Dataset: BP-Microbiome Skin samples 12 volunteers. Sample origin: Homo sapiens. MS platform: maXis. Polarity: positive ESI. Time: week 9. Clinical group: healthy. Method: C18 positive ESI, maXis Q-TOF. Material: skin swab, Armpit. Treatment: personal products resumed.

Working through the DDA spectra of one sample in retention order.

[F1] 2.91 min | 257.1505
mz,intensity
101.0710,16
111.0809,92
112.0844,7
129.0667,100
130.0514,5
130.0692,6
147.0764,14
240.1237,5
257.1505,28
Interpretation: Ion formula C12H21N2O4+; adduct and structure open. (p = 1.00).
Annotated peaks: 101.0710 C4H9N2O+; 111.0809 C7H11O+; 129.0667 C5H9N2O2+; 147.0764 C5H11N2O3+; 240.1237 C12H18NO4+ (NH3 lost); 257.1505 C12H21N2O4+ precursor

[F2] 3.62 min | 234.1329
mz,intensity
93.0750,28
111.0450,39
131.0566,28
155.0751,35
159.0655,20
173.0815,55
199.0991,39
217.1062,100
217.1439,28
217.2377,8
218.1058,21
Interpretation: Ion formula C10H20NO5+; adduct and structure open. (p = 1.00).
Annotated peaks: 111.0450 C6H7O2+; 159.0655 C7H11O4+ (C3H9NO lost); 173.0815 C8H13O4+ (C2H7NO lost); 217.1062 C10H17O5+ (NH3 lost)

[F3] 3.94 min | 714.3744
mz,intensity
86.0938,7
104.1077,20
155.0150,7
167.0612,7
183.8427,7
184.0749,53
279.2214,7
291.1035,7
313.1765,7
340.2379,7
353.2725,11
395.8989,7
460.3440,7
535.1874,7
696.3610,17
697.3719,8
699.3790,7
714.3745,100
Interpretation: Ion C42H50F2N3O5+; neutral C42H49F2N3O5, RDBE 19; structure open.
Annotated peaks: 104.1077 C5H14NO+; 184.0749 C12H10NO+; 696.3610 C42H48F2N3O4+ (H2O lost); 714.3745 C42H50F2N3O5+ precursor

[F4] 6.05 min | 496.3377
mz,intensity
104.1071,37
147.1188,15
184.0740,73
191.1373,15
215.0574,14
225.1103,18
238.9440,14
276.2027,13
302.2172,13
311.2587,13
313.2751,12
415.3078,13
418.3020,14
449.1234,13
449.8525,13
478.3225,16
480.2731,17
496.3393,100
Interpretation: Lipid: LPC 16:0 (C24H50NO7P, [M+H]+). The spectrum gives chain length, not branching or attachment site.
Annotated peaks: 104.1071 C5H14NO+; 225.1103 C12H17O4+; 311.2587 C19H35O3+; 313.2751 C19H37O3+; 496.3393 C24H51NO7P+ precursor

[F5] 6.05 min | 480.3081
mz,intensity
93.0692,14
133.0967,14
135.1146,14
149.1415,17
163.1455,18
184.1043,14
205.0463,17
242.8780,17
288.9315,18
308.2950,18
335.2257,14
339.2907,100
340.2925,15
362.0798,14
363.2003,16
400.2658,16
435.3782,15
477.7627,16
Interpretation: [M+H]+ of LPE 18:1, C23H46NO7P (rule-based lipid annotation). Double-bond position and branching are not determined.
Annotated peaks: 93.0692 C7H9+; 205.0463 C4H14O7P+; 308.2950 C20H38NO+; 339.2907 C21H39O3+
